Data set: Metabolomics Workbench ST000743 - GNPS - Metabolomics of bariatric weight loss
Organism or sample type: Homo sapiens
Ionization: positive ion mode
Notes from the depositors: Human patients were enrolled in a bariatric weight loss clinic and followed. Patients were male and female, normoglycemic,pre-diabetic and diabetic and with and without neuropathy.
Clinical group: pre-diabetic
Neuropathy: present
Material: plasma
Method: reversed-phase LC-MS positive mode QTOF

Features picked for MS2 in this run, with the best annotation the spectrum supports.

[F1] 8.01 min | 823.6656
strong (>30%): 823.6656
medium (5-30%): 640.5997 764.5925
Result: Ion C46H93N2NaO6P+, likely [M+Na]+ of C46H93N2O6P; structure open. Class: Sphingolipids. Estimated probability 0.99.

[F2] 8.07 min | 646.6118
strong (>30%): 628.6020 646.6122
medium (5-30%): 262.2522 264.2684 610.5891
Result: Main product ions: 628.6020 C42H78NO2+, 610.5891 C42H76NO+, 264.2684 C18H34N+, 262.2522 C18H32N+. Ion C42H80NO3+, likely [M+H]+ of C42H79NO3; structure open. Class: Sphingolipids. Estimated probability 0.99.

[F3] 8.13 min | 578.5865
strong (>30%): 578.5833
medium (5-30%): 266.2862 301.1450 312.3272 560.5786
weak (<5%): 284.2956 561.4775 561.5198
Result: Peaks explained: 560.5786 C38H74NO+, 312.3272 C20H42NO+, 284.2956 C18H38NO+. Composition C38H76NO2+; not identified further. Estimated probability 1.00.
Candidates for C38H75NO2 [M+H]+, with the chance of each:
0.30 N-[(E,2S,3R)-3-hydroxyoctadec-4-en-2-yl]icosanamide, CCCCCCCCCCCCCC=CC(O)C(C)NC(=O)CCCCCCCCCCCCCCCCCCC
0.05 N-[(E,2R)-1-hydroxyoctadec-4-en-2-yl]icosanamide, CCCCCCCCCCCCCC=CCC(CO)NC(=O)CCCCCCCCCCCCCCCCCCC
0.65 other

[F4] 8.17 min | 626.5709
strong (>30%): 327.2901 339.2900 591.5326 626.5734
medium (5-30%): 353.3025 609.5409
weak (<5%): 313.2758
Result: Fragment formulas: 591.5326 C38H71O4+, 339.2900 C21H39O3+, 327.2901 C20H39O3+. Lipid: DG 17:0_18:1 (C38H72O5, [M+NH4]+). Double-bond positions are not determined.

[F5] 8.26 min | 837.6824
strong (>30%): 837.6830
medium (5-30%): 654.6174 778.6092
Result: [M+Na]+ of SM 42:1;O2, C47H95N2O6P. Estimated probability 0.94.

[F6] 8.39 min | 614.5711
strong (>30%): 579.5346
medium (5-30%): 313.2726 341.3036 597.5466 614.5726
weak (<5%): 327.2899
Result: Level 3: DG 16:0_18:0 | C37H72O5 | [M+NH4]+. Branching and the place of the chain on the backbone are not determined.

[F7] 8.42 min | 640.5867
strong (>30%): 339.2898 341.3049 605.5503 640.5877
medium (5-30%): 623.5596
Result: Peaks explained: 623.5596 C39H75O5+, 605.5503 C39H73O4+, 341.3049 C21H41O3+, 339.2898 C21H39O3+. DG 18:0_18:1, C39H74O5, [M+NH4]+; diacylglycerol by its class-specific fragments. Chain lengths come from the fragments; sn-positions and double-bond positions are open.

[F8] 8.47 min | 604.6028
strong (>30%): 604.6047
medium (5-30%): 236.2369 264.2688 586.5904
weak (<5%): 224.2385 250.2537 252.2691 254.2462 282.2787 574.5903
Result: Peaks explained: 586.5904 C40H76NO+, 574.5903 C39H76NO+, 282.2787 C18H36NO+, 264.2688 C18H34N+, 250.2537 C17H32N+, 236.2369 C16H30N+. Composition C40H78NO2+; not identified further. Class: Sphingolipids. Estimated probability 0.99.

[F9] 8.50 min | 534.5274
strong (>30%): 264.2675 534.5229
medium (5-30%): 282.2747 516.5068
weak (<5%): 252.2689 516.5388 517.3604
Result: Peaks explained: 264.2675 C18H34N+, 252.2689 C17H34N+. Cer 18:1;O2/17:0, C35H69NO3, [M+H-H2O]+; ceramide by its class-specific fragments.

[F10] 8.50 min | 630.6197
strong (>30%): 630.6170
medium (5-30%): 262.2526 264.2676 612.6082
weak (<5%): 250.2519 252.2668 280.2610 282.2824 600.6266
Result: Composition C42H80NO2+; not identified further. Another ion of the same compound would help confirm this. Estimated probability 0.93.

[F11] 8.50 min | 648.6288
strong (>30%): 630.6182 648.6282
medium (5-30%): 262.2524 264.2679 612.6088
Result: Assigned ions: 630.6182 C42H80NO2+, 264.2679 C18H34N+. Ion C42H82NO3+, likely [M+H]+ of C42H81NO3; structure open. Class: Sphingolipids. Estimated probability 0.99.

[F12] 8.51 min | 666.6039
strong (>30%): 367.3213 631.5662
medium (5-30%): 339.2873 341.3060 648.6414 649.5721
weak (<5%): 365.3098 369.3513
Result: Fragments: 631.5662 C41H75O4+, 367.3213 C23H43O3+, 339.2873 C21H39O3+. [M+NH4]+ of DG 18:1_20:1, C41H76O5 (rule-based lipid annotation). Chain lengths come from the fragments; sn-positions and double-bond positions are open.

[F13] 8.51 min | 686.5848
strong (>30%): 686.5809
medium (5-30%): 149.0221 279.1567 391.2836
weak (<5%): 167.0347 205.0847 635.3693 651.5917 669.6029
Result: [M+K]+ of Cer 42:2;O2, C42H81NO3. Another ion of the same compound would help confirm this. Estimated probability 0.92.

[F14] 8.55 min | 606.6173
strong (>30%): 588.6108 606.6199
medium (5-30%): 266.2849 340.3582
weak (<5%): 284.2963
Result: Fragment formulas: 588.6108 C40H78NO+, 340.3582 C22H46NO+, 284.2963 C18H38NO+, 266.2849 C18H36N+. Composition C40H80NO2+; not identified further. Class: Sphingolipids. Estimated probability 1.00.
Candidates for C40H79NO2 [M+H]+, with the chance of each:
0.43 N-[(E,2S,3R)-3-hydroxyoctadec-4-en-2-yl]docosanamide, CCCCCCCCCCCCCC=CC(O)C(C)NC(=O)CCCCCCCCCCCCCCCCCCCCC
0.03 CCCCCCCCCCCCCC=CC(O)CCNC(=O)CCCCCCCCCCCCCCCCCCCCC (in silico)
0.03 CCCCCCCCCCCCCC=CCC(CO)NC(=O)CCCCCCCCCCCCCCCCCCCCC (in silico)
0.51 other

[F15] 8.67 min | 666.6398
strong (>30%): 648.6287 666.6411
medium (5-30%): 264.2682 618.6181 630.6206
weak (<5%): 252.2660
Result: Fragments: 648.6287 C42H82NO3+, 630.6206 C42H80NO2+, 264.2682 C18H34N+. [M+H]+ of Cer 42:1;O3, C42H83NO4. Estimated probability 0.99.

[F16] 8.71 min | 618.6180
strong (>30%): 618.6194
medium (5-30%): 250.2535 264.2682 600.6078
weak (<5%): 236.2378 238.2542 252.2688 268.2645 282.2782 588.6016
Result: Peaks explained: 600.6078 C41H78NO+, 282.2782 C18H36NO+, 268.2645 C17H34NO+, 264.2682 C18H34N+, 252.2688 C17H34N+, 250.2535 C17H32N+. Composition C41H80NO2+; not identified further. Class: Sphingolipids. Estimated probability 1.00.

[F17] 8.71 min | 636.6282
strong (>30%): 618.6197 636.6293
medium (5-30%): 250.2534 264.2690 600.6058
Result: Peaks explained: 618.6197 C41H80NO2+, 264.2690 C18H34N+. Composition C41H82NO3+; not identified further. Class: Sphingolipids. Estimated probability 1.00.

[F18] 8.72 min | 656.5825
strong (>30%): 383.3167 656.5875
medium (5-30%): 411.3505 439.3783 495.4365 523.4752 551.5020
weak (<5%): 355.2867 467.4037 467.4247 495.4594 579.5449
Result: Fragment formulas: 551.5020 C35H67O4+, 439.3783 C27H51O4+, 383.3167 C23H43O4+. Precursor ion composition C39H78NO6+; no structure assigned.

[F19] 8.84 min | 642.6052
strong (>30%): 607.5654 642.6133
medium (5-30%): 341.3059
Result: Fragment formulas: 607.5654 C39H75O4+, 341.3059 C21H41O3+. Head-group and chain ions give diacylglycerol: DG 18:0_18:0, C39H76O5, [M+NH4]+.

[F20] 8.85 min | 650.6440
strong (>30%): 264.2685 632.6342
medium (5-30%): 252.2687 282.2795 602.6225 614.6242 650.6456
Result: Peaks explained: 632.6342 C42H82NO2+, 264.2685 C18H34N+. Head-group and chain ions give ceramide: Cer 18:1;O2/24:0, C42H83NO3, [M+H]+.

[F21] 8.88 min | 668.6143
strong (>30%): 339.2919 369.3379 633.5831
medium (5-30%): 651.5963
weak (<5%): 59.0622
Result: Main product ions: 651.5963 C41H79O5+, 633.5831 C41H77O4+, 369.3379 C23H45O3+. Composition C41H82NO5+; not identified further. Class: Glycerolipids. Estimated probability 1.00.

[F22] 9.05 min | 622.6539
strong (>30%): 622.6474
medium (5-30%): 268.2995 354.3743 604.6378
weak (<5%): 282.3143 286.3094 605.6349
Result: Main product ions: 604.6378 C41H82NO+, 354.3743 C23H48NO+, 286.3094 C18H40NO+, 282.3143 C19H40N+, 268.2995 C18H38N+. Ion C41H84NO2+, likely [M+H]+ of C41H83NO2; structure open. Class: Fatty Acyls. Estimated probability 0.98.
Candidates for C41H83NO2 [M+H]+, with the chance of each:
0.19 CCCCCCCCCCCCCCCCCCCCCCC(=O)NC(C)C(O)CCCCCCCCCCCCCCC (in silico)
0.81 other

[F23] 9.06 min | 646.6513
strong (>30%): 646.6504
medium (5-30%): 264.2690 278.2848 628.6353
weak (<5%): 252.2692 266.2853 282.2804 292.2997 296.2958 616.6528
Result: Fragments: 628.6353 C43H82NO+, 292.2997 C20H38N+, 282.2804 C18H36NO+, 278.2848 C19H36N+, 264.2690 C18H34N+, 252.2692 C17H34N+. Composition C43H84NO2+; not identified further. Class: Sphingolipids. Estimated probability 0.99.

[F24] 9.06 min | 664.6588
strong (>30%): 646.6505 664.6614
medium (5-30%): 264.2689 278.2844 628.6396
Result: Main product ions: 646.6505 C43H84NO2+, 278.2844 C19H36N+, 264.2689 C18H34N+. Ion C43H86NO3+, likely [M+H]+ of C43H85NO3; structure open. Class: Sphingolipids. Estimated probability 0.99.

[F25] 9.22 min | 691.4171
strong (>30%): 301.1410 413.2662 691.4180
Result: Composition C40H60NaO8+; not identified further. Estimated probability 0.94.

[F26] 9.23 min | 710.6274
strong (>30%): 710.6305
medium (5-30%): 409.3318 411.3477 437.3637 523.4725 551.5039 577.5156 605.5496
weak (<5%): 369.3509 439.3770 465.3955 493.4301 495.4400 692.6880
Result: Main product ions: 437.3637 C27H49O4+, 411.3477 C25H47O4+. triacylglycerol; TG 40:1; C43H80O6; [M+NH4]+. Sum composition; the individual chains are not resolved.

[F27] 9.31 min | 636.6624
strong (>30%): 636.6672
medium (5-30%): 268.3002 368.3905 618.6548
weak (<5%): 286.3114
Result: Composition C42H86NO2+; not identified further. Estimated probability 1.00.

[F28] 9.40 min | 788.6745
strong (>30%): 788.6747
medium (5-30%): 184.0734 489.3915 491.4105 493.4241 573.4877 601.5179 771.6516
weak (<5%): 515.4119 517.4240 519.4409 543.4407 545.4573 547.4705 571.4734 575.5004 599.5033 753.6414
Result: Fragments: 601.5179 C39H69O4+, 493.4241 C31H57O4+, 491.4105 C31H55O4+. Lipid: TG 46:4 (C49H86O6, [M+NH4]+).

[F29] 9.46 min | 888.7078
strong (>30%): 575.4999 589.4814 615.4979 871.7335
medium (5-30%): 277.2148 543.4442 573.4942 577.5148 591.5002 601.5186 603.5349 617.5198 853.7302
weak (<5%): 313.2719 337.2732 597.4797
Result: Main product ions: 615.4979 C39H67O5+, 591.5002 C37H67O5+, 589.4814 C37H65O5+, 575.4999 C37H67O4+. Tentative composition C57H94NO6+.
